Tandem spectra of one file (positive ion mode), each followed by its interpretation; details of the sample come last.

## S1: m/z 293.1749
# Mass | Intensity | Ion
237.112 | 100 | C13H17O4+ (loss of C4H8)
209.117 | 69 | C12H17O3+ (loss of C5H8O)
181.050 | 40 | C9H9O4+
191.107 | 34 | C12H15O2+
219.102 | 23 | C13H15O3+ (loss of C4H10O)
153.055 | 19 | C8H9O3+
195.102 | 12 | C11H15O3+ (loss of C6H10O)
111.044 | 12 | C6H7O2+
163.112 | 11 | C11H15O+
275.201 | 11 | 
121.101 | 11 | C9H13+
163.039 | 9 | C9H7O3+
145.101 | 9 | 
149.096 | 9 | C10H13O+
107.086 | 9 | C8H11+
119.086 | 8 | C9H11+
95.086 | 8 | C7H11+
177.091 | 7 | C11H13O2+
159.081 | 7 | C11H11O+
133.101 | 7 | 
109.101 | 6 | C8H13+
181.122 | 6 | C11H17O2+
Ion C17H25O4+, likely [M+H]+ of C17H24O4; structure open. Confidence 0.80. Observed at 614 s.

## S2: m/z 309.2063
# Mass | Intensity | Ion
115.039 | 100 | C5H7O3+
221.117 | 62 | C13H17O3+ (loss of C5H12O)
253.144 | 24 | C14H21O4+ (loss of C4H8)
175.112 | 24 | C12H15O+
193.122 | 18 | C12H17O2+
133.101 | 17 | 
85.029 | 17 | C4H5O2+
87.044 | 16 | C4H7O2+
203.107 | 11 | 
98.984 | 11 | 
147.117 | 11 | C11H15+
165.055 | 10 | C9H9O3+
121.101 | 9 | C9H13+
177.127 | 9 | C12H17O+
137.060 | 8 | C8H9O2+
109.101 | 7 | C8H13+
161.096 | 7 | 
119.086 | 7 | C9H11+
81.070 | 7 | C6H9+
95.086 | 7 | C7H11+
107.086 | 6 | C8H11+
253.107 | 6 | 
The ion is C18H29O4+. Confidence 1.00. Observed at 615 s.

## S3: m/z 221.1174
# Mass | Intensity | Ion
85.029 | 100 | C4H5O2+
175.112 | 56 | C12H15O+ (loss of CH2O2)
221.117 | 45 | precursor
161.096 | 24 | 
133.101 | 22 | 
165.055 | 21 | C9H9O3+ (loss of C4H8)
137.096 | 21 | C9H13O+ (loss of C4H4O2)
137.060 | 17 | C8H9O2+ (loss of C5H8O)
147.117 | 15 | C11H15+ (loss of C2H2O3)
119.086 | 14 | C9H11+
193.122 | 11 | C12H17O2+ (loss of CO)
105.070 | 11 | C8H9+
160.089 | 10 | C11H12O+•
203.107 | 10 | C13H15O2+ (loss of H2O)
161.133 | 9 | 
81.070 | 8 | C6H9+
107.086 | 6 | C8H11+
95.086 | 6 | C7H11+
157.101 | 6 | C12H13+ (loss of CH2O2 + H2O)
109.101 | 6 | C8H13+
179.106 | 5 | C11H15O2+ (loss of C2H2O)
147.044 | 5 | C9H7O2+ (loss of C4H10O)
The ion is C13H17O3+. Confidence 1.00. Observed at 619 s.

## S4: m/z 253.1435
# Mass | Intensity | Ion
221.117 | 100 | C13H17O3+ (loss of CH4O)
235.132 | 66 | C14H19O3+ (loss of H2O)
193.122 | 64 | C12H17O2+ (loss of C2H4O2)
95.086 | 40 | C7H11+
133.101 | 30 | 
165.055 | 29 | C9H9O3+ (loss of C5H12O)
221.152 | 28 | 
119.086 | 27 | C9H11+
109.101 | 26 | C8H13+
137.060 | 26 | C8H9O2+
193.159 | 25 | 
81.070 | 25 | C6H9+
235.168 | 22 | 
123.117 | 22 | C9H15+
253.142 | 21 | precursor
147.117 | 21 | C11H15+
123.081 | 19 | C8H11O+
175.112 | 19 | C12H15O+ (loss of C2H6O3)
107.086 | 19 | C8H11+
121.101 | 18 | C9H13+
105.070 | 17 | C8H9+
115.039 | 17 | C5H7O3+
The ion is C14H21O4+. Confidence 1.00. Observed at 620 s.

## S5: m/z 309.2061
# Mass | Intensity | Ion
85.029 | 100 | C4H5O2+
221.117 | 99 | C13H17O3+ (loss of C5H12O)
115.039 | 92 | C5H7O3+
175.112 | 41 | C12H15O+
253.144 | 25 | C14H21O4+ (loss of C4H8)
87.044 | 20 | C4H7O2+
193.122 | 18 | C12H17O2+
161.096 | 15 | 
203.107 | 15 | 
165.055 | 12 | C9H9O3+
133.101 | 11 | 
309.207 | 8 | precursor
89.060 | 7 | 
137.060 | 6 | C8H9O2+
119.086 | 6 | C9H11+
179.107 | 5 | C11H15O2+
147.117 | 4 | C11H15+
Ion C18H29O4+, likely [M+H]+ of C18H28O4; structure open. Confidence 0.84. Observed at 622 s.

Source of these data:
Source given for the study: environmental samples
Instrument: Q Exactive
Preparation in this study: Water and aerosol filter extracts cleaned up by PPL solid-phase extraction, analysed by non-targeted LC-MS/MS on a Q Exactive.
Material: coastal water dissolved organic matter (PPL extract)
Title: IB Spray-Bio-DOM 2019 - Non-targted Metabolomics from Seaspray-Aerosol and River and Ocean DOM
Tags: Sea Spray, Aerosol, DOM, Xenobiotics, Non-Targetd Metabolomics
